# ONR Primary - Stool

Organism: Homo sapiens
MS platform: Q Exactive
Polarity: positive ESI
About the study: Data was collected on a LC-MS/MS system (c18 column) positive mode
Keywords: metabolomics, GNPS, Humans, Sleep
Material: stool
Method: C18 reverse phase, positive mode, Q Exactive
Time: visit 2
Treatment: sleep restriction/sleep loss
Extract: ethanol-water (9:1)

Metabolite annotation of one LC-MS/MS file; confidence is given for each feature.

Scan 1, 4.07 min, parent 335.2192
strong (>30%): 277.1766 [C15H26NaO3+ (loss of C3H6O)] 335.2196 [precursor]
weak (<5%): 123.0799 [C8H11O+] 125.0959 [C8H13O+] 277.1457 317.1724 317.2083 [C18H30NaO3+ (loss of H2O)]
ID: Ion C18H32NaO4+, likely [M+Na]+ of C18H32O4; structure open. (p = 0.94)

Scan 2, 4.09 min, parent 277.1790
strong (>30%): 277.1781 [precursor]
medium (5-30%): 81.0701 [C6H9+] 93.0700 [C7H9+] 95.0853 [C7H11+] 105.0699 [C8H9+] 107.0853 [C8H11+] 109.1013 [C8H13+] 121.1014 [C9H13+] 149.0961 [C10H13O+] 259.1692 [C17H23O2+ (loss of H2O)]
ID: Ion formula C17H25O3+; adduct and structure open. (p = 0.96)

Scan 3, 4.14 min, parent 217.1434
strong (>30%): 55.0547 [C4H7+] 57.0340 [C3H5O+] 79.0543 [C6H7+] 83.0857 [C6H11+] 97.1011 [C7H13+] 107.0856 [C8H11+] 125.0960 [C8H13O+ (loss of C3H8O3)] 217.1423 [precursor]
medium (5-30%): 69.0702 [C5H9+] 81.0699 [C6H9+]
ID: Ion formula C11H21O4+; adduct and structure open. (p = 1.00)

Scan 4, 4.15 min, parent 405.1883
strong (>30%): 249.1102 [C12H18NaO4+] 405.1859 [precursor]
medium (5-30%): 127.1112 [C8H15O+] 140.0603 205.0858 [C12H13O3+] 321.9745
ID: Ion formula C20H30NaO7+; adduct and structure open. (p = 0.90).
Ranked candidates for C20H30O7 [M+Na]+: CC(=O)C1CCC(C(=O)OCCOCCOC(=O)C2CCC(C(C)=O)C2)C1, p=14% | Botcinin I, CCCCC(=O)C=CC(=O)OC1C(C)OC2(C)C(O)C(C)C(=O)OC2C1C, p=4% | something else, p=82%

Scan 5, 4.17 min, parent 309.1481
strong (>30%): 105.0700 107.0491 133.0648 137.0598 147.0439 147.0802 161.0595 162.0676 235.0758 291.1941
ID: Unknown.

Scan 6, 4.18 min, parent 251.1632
strong (>30%): 251.1628 [precursor]
medium (5-30%): 67.0546 [C5H7+] 93.0699 [C7H9+] 95.0856 [C7H11+] 107.0855 [C8H11+] 121.1013 [C9H13+] 123.0806 [C8H11O+] 149.1324 [C11H17+] 159.1169 [C12H15+ (loss of C3H8O3)] 233.1531 [C15H21O2+ (loss of H2O)]
ID: Ion formula C15H23O3+; adduct and structure open. (p = 1.00)

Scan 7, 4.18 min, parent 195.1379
strong (>30%): 67.0545 [C5H7+] 71.9521 81.0701 [C6H9+] 93.0699 [C7H9+] 95.0857 [C7H11+] 113.9638 131.9742 135.0441 135.1167 [C10H15+ (loss of C2H4O2)] 195.1384 [precursor]
ID: Ion formula C12H19O2+; adduct and structure open. (p = 1.00)

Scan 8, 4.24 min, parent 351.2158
strong (>30%): 351.2146 [precursor]
medium (5-30%): 99.0441 [C5H7O2+] 107.0855 [C8H11+] 125.0959 [C8H13O+] 135.0802 [C9H11O+] 149.0960 [C10H13O+] 183.1015 [C10H15O3+] 189.1275 [C13H17O+] 293.1728 333.2049 [C20H29O4+ (loss of H2O)]
ID: Ion formula C20H31O5+; adduct and structure open. (p = 1.00)
